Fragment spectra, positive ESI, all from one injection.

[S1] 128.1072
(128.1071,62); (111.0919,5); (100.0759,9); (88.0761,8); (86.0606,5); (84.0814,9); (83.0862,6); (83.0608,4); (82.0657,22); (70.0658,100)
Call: The ion is C7H14NO+. (p = 0.99). Retention 157 s.
Annotated peaks: 70.0658 C4H8N+; 82.0657 C5H8N+; 83.0862 C6H11+; 84.0814 C5H10N+; 86.0606 C4H8NO+; 88.0761 C4H10NO+; 100.0759 C5H10NO+; 128.1071 precursor

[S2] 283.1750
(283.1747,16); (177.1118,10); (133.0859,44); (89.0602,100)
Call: Putatively Hexaethylene glycol (C12H26O7, [M+H]+): OCCOCCOCCOCCOCCOCCO Regioisomers cannot be ruled out by MS2. Retention 153 s.
Annotated peaks: 89.0602 C4H9O2+; 133.0859 C6H13O3+; 177.1118 C8H17O4+; 283.1747 precursor

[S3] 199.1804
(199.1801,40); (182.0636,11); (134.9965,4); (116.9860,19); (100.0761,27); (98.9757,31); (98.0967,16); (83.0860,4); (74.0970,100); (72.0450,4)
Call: Likely formula C11H22N2O ([M+H]+, ion C11H23N2O+). (p = 0.96). Retention 160 s.
Structure candidates for C11H22N2O [M+H]+, most likely first: 3-cyclohexyl-1,1-diethylurea, CCN(CC)C(=O)NC1CCCCC1, p=0.13; none of these, p=0.87
Annotated peaks: 72.0450 C3H6NO+; 74.0970 C4H12N+; 83.0860 C6H11+; 98.0967 C6H12N+; 100.0761 C5H10NO+; 199.1801 precursor

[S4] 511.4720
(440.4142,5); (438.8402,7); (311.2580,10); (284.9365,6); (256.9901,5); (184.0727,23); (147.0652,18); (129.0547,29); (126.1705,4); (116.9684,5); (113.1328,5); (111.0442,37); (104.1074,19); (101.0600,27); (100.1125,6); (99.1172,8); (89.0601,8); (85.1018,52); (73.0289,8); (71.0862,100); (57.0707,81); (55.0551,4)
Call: The ion is C32H63O4+. (p = 0.99). Retention 149 s.
Annotated peaks: 55.0551 C4H7+; 57.0707 C4H9+; 71.0862 C5H11+; 73.0289 C3H5O2+; 85.1018 C6H13+; 99.1172 C7H15+; 101.0600 C5H9O2+; 111.0442 C6H7O2+; 113.1328 C8H17+; 129.0547 C6H9O3+; 147.0652 C6H11O4+; 311.2580 C19H35O3+

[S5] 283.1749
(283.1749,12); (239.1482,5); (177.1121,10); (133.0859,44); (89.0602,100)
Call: C12H26O7, seen as [M+H]+. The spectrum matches Hexaethylene glycol, OCCOCCOCCOCCOCCOCCO (MSI level 2). Retention 162 s.
Annotated peaks: 89.0602 C4H9O2+; 133.0859 C6H13O3+; 177.1121 C8H17O4+; 283.1749 precursor

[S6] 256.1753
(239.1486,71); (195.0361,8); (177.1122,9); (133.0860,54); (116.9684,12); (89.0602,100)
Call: pentaethylene glycol, OCCOCCOCCOCCOCCO; C10H22O6, [M+NH4]+. No standard was run. (p = 0.91). Retention 155 s.
Structure candidates for C10H22O6 [M+NH4]+, most likely first: pentaethylene glycol, OCCOCCOCCOCCOCCO, p=0.91; none of these, p=0.09
Annotated peaks: 89.0602 C4H9O2+; 133.0860 C6H13O3+; 177.1122 C8H17O4+; 239.1486 C10H23O6+

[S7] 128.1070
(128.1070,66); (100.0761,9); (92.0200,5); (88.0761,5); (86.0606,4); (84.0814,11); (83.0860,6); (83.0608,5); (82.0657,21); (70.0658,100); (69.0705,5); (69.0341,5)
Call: The ion is C7H14NO+. (p = 0.99). Retention 148 s.
Annotated peaks: 69.0341 C4H5O+; 69.0705 C5H9+; 70.0658 C4H8N+; 82.0657 C5H8N+; 83.0860 C6H11+; 84.0814 C5H10N+; 86.0606 C4H8NO+; 88.0761 C4H10NO+; 100.0761 C5H10NO+; 128.1070 precursor

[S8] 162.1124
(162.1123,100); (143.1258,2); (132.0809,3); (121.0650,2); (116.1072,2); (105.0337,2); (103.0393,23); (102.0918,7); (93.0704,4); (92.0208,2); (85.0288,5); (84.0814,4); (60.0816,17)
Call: The ion is C7H16NO3+. (p = 1.00). Retention 155 s.
Annotated peaks: 60.0816 C3H10N+; 84.0814 C5H10N+; 85.0288 C4H5O2+; 102.0918 C5H12NO+; 103.0393 C4H7O3+; 116.1072 C6H14NO+; 162.1123 precursor

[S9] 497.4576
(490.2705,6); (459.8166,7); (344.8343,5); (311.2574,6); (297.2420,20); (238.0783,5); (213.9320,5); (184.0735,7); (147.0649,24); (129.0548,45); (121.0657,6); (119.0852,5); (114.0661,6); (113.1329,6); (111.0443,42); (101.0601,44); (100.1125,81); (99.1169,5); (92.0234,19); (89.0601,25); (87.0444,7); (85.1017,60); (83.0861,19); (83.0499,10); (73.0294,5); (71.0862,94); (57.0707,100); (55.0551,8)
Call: The ion is C31H61O4+. (p = 0.99). Retention 153 s.
Annotated peaks: 55.0551 C4H7+; 57.0707 C4H9+; 71.0862 C5H11+; 73.0294 C3H5O2+; 83.0499 C5H7O+; 83.0861 C6H11+; 85.1017 C6H13+; 87.0444 C4H7O2+; 99.1169 C7H15+; 101.0601 C5H9O2+; 111.0443 C6H7O2+; 113.1329 C8H17+; 119.0852 C9H11+; 121.0657 C8H9O+; 129.0548 C6H9O3+; 147.0649 C6H11O4+

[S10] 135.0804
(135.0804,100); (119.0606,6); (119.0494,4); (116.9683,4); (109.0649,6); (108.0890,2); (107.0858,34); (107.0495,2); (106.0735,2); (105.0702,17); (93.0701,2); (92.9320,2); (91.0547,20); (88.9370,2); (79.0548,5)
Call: The ion is C9H11O+. (p = 1.00). Retention 148 s.
Annotated peaks: 79.0548 C6H7+; 91.0547 C7H7+; 93.0701 C7H9+; 105.0702 C8H9+; 107.0495 C7H7O+; 107.0858 C8H11+; 109.0649 C7H9O+; 119.0494 C8H7O+; 135.0804 precursor

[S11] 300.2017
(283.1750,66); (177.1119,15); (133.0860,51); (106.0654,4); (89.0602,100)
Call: Hexaethylene glycol, OCCOCCOCCOCCOCCOCCO; C12H26O7, [M+NH4]+. No standard was run. (p = 0.94). Retention 157 s.
Structure candidates for C12H26O7 [M+NH4]+, most likely first: Hexaethylene glycol, OCCOCCOCCOCCOCCOCCO, p=0.94; none of these, p=0.06
Annotated peaks: 89.0602 C4H9O2+; 133.0860 C6H13O3+; 283.1750 C12H27O7+

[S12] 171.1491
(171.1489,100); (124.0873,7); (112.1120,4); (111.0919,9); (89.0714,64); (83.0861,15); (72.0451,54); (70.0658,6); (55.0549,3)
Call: Likely formula C9H18N2O ([M+H]+, ion C9H19N2O+). (p = 0.91). Retention 166 s.
Structure candidates for C9H18N2O [M+H]+, most likely first: 3-Cyclohexyl-1,1-dimethylurea, CN(C)C(=O)NC1CCCCC1, p=0.28; none of these, p=0.72
Annotated peaks: 55.0549 C4H7+; 70.0658 C4H8N+; 72.0451 C3H6NO+; 83.0861 C6H11+; 89.0714 C3H9N2O+; 111.0919 C6H11N2+; 112.1120 C7H14N+; 171.1489 precursor

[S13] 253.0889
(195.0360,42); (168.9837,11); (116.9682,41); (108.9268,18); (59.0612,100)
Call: No confident match or formula. Retention 166 s.

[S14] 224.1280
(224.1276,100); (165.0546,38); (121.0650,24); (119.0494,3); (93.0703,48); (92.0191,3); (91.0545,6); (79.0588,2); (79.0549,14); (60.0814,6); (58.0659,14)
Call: The ion is C12H18NO3+. (p = 1.00). Retention 152 s.
Structure candidates for C12H18NO3 [M]+, most likely first: tyrosine betaine, C[N+](C)(C)C(Cc1ccc(O)cc1)C(=O)O, p=0.10; C[N+](C)(C)CC(OC(=O)O)c1ccccc1 (in silico), p=0.05; none of these, p=0.85
Annotated peaks: 58.0659 C3H8N+; 60.0814 C3H10N+; 79.0549 C6H7+; 91.0545 C7H7+; 93.0703 C7H9+; 119.0494 C8H7O+; 121.0650 C8H9O+; 165.0546 C9H9O3+; 224.1276 precursor

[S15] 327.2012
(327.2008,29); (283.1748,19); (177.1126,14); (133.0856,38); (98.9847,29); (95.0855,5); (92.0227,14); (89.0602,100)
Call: heptaethylene glycol, OCCOCCOCCOCCOCCOCCOCCO; C14H30O8, [M+H]+. No standard was run. Class: Organooxygen compounds. (p = 0.95). Retention 158 s.
Structure candidates for C14H30O8 [M+H]+, most likely first: heptaethylene glycol, OCCOCCOCCOCCOCCOCCOCCO, p=0.95; none of these, p=0.05
Annotated peaks: 89.0602 C4H9O2+; 95.0855 C7H11+; 133.0856 C6H13O3+; 177.1126 C8H17O4+; 327.2008 precursor

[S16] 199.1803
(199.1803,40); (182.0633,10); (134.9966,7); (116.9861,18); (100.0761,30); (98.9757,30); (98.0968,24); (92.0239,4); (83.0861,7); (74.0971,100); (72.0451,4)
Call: Likely formula C11H22N2O ([M+H]+, ion C11H23N2O+). (p = 0.97). Retention 149 s.
Structure candidates for C11H22N2O [M+H]+, most likely first: 3-cyclohexyl-1,1-diethylurea, CCN(CC)C(=O)NC1CCCCC1, p=0.14; none of these, p=0.86
Annotated peaks: 72.0451 C3H6NO+; 74.0971 C4H12N+; 83.0861 C6H11+; 98.0968 C6H12N+; 100.0761 C5H10NO+; 199.1803 precursor

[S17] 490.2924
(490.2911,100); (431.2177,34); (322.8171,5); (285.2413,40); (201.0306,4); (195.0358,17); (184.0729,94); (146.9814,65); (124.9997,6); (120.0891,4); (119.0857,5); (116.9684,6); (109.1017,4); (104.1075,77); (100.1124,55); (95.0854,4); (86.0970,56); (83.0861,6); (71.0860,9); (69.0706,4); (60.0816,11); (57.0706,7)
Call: The ion is C22H46NNaO7P+. (p = 1.00). Retention 165 s.
Annotated peaks: 57.0706 C4H9+; 60.0816 C3H10N+; 69.0706 C5H9+; 71.0860 C5H11+; 83.0861 C6H11+; 86.0970 C5H12N+; 95.0854 C7H11+; 100.1124 C6H14N+; 104.1075 C5H14NO+; 109.1017 C8H13+; 119.0857 C9H11+; 146.9814 C2H5NaO4P+; 431.2177 C19H37NaO7P+; 490.2911 precursor

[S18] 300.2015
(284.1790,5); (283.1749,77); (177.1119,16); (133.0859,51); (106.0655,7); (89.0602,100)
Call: Hexaethylene glycol, OCCOCCOCCOCCOCCOCCO; C12H26O7, [M+NH4]+. No standard was run. (p = 0.94). Retention 166 s.
Structure candidates for C12H26O7 [M+NH4]+, most likely first: Hexaethylene glycol, OCCOCCOCCOCCOCCOCCO, p=0.94; none of these, p=0.06
Annotated peaks: 89.0602 C4H9O2+; 133.0859 C6H13O3+; 283.1749 C12H27O7+

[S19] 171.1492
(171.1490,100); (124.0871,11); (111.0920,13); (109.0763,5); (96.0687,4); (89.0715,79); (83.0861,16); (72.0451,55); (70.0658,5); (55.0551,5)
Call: Likely formula C9H18N2O ([M+H]+, ion C9H19N2O+). (p = 0.91). Retention 157 s.
Structure candidates for C9H18N2O [M+H]+, most likely first: 3-Cyclohexyl-1,1-dimethylurea, CN(C)C(=O)NC1CCCCC1, p=0.28; none of these, p=0.72
Annotated peaks: 55.0551 C4H7+; 70.0658 C4H8N+; 72.0451 C3H6NO+; 83.0861 C6H11+; 89.0715 C3H9N2O+; 109.0763 C6H9N2+; 111.0920 C6H11N2+; 171.1490 precursor

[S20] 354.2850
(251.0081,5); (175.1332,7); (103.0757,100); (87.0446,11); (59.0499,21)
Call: Likely formula C17H36O6 ([M+NH4]+, ion C17H40NO6+). (p = 0.94). Retention 154 s.
Structure candidates for C17H36O6 [M+NH4]+, most likely first: CCCCOCCOCCOCOCCOCCOCCCC, p=0.42; none of these, p=0.58
Annotated peaks: 59.0499 C3H7O+; 87.0446 C4H7O2+; 103.0757 C5H11O2+; 175.1332 C9H19O3+

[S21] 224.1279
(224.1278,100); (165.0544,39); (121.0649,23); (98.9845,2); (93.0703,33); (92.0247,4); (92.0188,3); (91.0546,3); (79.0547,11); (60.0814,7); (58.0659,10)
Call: The ion is C12H18NO3+. (p = 1.00). Retention 161 s.
Structure candidates for C12H18NO3 [M]+, most likely first: tyrosine betaine, C[N+](C)(C)C(Cc1ccc(O)cc1)C(=O)O, p=0.10; C[N+](C)(C)CC(OC(=O)O)c1ccccc1 (in silico), p=0.05; none of these, p=0.85
Annotated peaks: 58.0659 C3H8N+; 60.0814 C3H10N+; 79.0547 C6H7+; 91.0546 C7H7+; 93.0703 C7H9+; 121.0649 C8H9O+; 165.0544 C9H9O3+; 224.1278 precursor

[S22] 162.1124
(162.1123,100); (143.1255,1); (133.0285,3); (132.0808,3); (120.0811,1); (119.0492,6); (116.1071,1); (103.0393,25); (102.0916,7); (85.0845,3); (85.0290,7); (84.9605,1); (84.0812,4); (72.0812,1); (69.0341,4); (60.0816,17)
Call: The ion is C7H16NO3+. (p = 1.00). Retention 164 s.
Annotated peaks: 60.0816 C3H10N+; 69.0341 C4H5O+; 72.0812 C4H10N+; 84.0812 C5H10N+; 85.0290 C4H5O2+; 102.0916 C5H12NO+; 103.0393 C4H7O3+; 116.1071 C6H14NO+; 162.1123 precursor

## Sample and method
Mass spectrometer: Q-Exactive MS
Study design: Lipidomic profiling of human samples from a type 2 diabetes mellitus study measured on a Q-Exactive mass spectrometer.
Sample metadata: run type: pooled QC
Study: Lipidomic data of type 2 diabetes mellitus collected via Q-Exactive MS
